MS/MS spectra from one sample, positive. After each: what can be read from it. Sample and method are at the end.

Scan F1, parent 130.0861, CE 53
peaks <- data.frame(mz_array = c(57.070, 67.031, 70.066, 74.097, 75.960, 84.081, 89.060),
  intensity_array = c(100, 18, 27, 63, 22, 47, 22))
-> C6H12NO2+; most likely C6H11NO2 as [M+H]+. No structure assigned. Observed at 21.1 min.
Candidates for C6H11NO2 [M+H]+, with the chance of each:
2-iminohexanoic acid, CCCCC(=N)C(=O)O (0.04)
2-imino-3-methylpentanoic acid, CCC(C)C(=N)C(=O)O (0.04)
Pipecolic acid, O=C(O)C1CCCCN1 (0.03)
something else (0.89)
Fragment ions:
57.070 = C4H9+ (loss of C2H3NO2)
70.066 = C4H8N+ (loss of C2H4O2)
74.097 = C4H12N+ (loss of C2O2)
84.081 = C5H10N+ (loss of CH2O2)
89.060 = C4H9O2+ (loss of C2H3N)

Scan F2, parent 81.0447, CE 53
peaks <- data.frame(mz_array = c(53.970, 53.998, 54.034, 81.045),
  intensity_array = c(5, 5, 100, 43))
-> Composition C4H5N2+; not identified further. Observed at 20.8 min.
Candidates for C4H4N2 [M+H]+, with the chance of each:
Pyrimidine, c1cncnc1 (0.14)
Pyrazine, c1cnccn1 (0.07)
something else (0.79)
Fragment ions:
54.034 = C3H4N+ (loss of HCN)
81.045 = precursor

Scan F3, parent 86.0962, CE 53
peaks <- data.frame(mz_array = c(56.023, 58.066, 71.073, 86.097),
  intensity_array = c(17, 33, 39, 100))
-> Composition C5H12N+; not identified further. Likely class: Organonitrogen compounds. Observed at 20.9 min.
Candidates, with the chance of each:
2-ethyl-1-methylaziridine, CCC1CN1C as [M+H]+ (0.10)
n,n,n-trimethylethenaminium, C=C[N+](C)(C)C as [M]+ (0.07)
1-(dimethylamino)propan-2-ol, CC(O)CN(C)C as [M+H-H2O]+ (0.05)
something else (0.78)
Fragment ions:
58.066 = C3H8N+ (loss of C2H4)
86.097 = precursor

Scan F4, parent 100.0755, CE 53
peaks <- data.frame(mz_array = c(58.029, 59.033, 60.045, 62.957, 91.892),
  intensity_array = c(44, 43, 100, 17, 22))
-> Composition C5H10NO+; not identified further. Observed at 20.8 min.
Fragment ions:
58.029 = C2H4NO+ (loss of C3H6)
60.045 = C2H6NO+ (loss of C3H4)

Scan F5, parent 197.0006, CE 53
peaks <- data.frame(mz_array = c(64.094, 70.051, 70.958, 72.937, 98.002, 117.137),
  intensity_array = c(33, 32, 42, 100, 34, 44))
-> Unassigned. Observed at 21.1 min.

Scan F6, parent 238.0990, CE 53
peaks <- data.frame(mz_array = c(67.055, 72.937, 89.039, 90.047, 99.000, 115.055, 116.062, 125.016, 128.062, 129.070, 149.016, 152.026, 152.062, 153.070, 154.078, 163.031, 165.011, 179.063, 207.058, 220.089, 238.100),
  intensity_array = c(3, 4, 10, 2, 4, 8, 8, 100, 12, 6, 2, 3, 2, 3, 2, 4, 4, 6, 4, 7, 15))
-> C13H16ClNO, seen as [M+H]+. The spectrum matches Ketamine, C1CCCC(=O)C1(NC)c1ccccc1Cl (MSI level 2). Belongs to Benzene and substituted derivatives. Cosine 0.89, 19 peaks. Observed at 20.9 min.
Fragment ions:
67.055 = C5H7+
89.039 = C7H5+
99.000 = C5H4Cl+
115.055 = C9H7+
125.016 = C7H6Cl+ chlorobenzyl
128.062 = C10H8+•
129.070 = C10H9+
149.016 = C9H6Cl+ (loss of C4H11NO)
152.026 = C8H7ClN+ (loss of C5H10O)
163.031 = C10H8Cl+ (loss of C3H9NO)
165.011 = C9H6ClO+ (loss of C4H11N)
238.100 = precursor

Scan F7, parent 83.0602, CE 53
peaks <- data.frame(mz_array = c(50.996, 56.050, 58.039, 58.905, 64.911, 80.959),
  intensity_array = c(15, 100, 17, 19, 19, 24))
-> C4H7N2+; most likely C4H6N2 as [M+H]+. No structure assigned. Observed at 20.9 min.
Candidates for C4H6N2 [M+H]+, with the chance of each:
Fomepizole, Cc1cn[nH]c1 (0.46)
1-Methylimidazole, Cn1ccnc1 (0.10)
4-methylimidazole, Cc1cnc[nH]1 (0.05)
something else (0.39)
Fragment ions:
56.050 = C3H6N+ (loss of HCN)

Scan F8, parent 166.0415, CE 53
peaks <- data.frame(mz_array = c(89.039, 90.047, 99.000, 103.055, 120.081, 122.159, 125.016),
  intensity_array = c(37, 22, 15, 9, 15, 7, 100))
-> Composition C9H9ClN+; not identified further. Likely class: Benzene and substituted derivatives. Observed at 20.7 min.
Fragment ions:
89.039 = C7H5+ (loss of C2H4ClN)
90.047 = C7H6+•
99.000 = C5H4Cl+ (loss of C4H5N)
103.055 = C8H7+ (loss of CH2ClN)
125.016 = C7H6Cl+ (loss of C2H3N)

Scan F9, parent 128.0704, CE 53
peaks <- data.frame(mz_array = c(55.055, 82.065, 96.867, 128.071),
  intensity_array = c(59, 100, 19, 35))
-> Composition C6H10NO2+; not identified further. Observed at 20.8 min.
Candidates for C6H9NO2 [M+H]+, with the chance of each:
2,3,4,5-tetrahydropyridine-2-carboxylic acid, O=C(O)C1CCCC=N1 (0.24)
4-Methylene-proline, C=C1CNC(C(=O)O)C1 (0.09)
3-azabicyclo[3.1.0]hexane-2-carboxylic acid, O=C(O)C1NCC2CC21 (0.06)
Baikiain, O=C(O)C1CC=CCN1 (0.05)
something else (0.56)
Fragment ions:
55.055 = C4H7+ (loss of C2H3NO2)
82.065 = C5H8N+ (loss of CH2O2)
128.071 = precursor

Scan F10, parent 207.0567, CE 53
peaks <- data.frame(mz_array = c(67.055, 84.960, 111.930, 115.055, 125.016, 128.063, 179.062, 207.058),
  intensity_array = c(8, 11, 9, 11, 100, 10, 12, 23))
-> Composition C12H12ClO+; not identified further. Observed at 20.8 min.
Fragment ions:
67.055 = C5H7+
115.055 = C9H7+ (loss of C3H5ClO)
125.016 = C7H6Cl+ (loss of C5H6O)
128.063 = C10H8+•
179.062 = C11H12Cl+ (loss of CO)
207.058 = precursor

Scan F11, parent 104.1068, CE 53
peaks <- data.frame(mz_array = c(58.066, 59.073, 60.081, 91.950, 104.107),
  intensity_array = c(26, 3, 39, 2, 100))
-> Best structure, with high confidence: Choline, C[N+](C)(C)CCO (C5H14NO, [M]+). Likely class: Organonitrogen compounds. Observed at 21.0 min.
Candidates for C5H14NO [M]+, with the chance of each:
Choline, C[N+](C)(C)CCO (0.92)
something else (0.08)
Fragment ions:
58.066 = C3H8N+ dimethyliminium
60.081 = C3H10N+ protonated trimethylamine
104.107 = precursor

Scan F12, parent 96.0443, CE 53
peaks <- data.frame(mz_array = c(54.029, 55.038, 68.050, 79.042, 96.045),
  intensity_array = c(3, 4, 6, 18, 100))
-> Composition C5H6NO+; not identified further. May be an in-source fragment. Observed at 20.9 min.
Fragment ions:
68.050 = C4H6N+ (loss of CO)
79.042 = C5H5N+•
96.045 = precursor

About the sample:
Source: Rattus norvegicus
Mass spectrometer: Thermo Q Exactive Orbitrap
Preparation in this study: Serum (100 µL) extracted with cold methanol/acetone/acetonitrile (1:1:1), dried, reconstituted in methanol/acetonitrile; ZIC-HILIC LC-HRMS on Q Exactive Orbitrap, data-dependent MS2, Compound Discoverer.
Material: serum
Time: 3 weeks treatment
Treatment: fluoxetine
Dose: 15 mg/kg/day
Health: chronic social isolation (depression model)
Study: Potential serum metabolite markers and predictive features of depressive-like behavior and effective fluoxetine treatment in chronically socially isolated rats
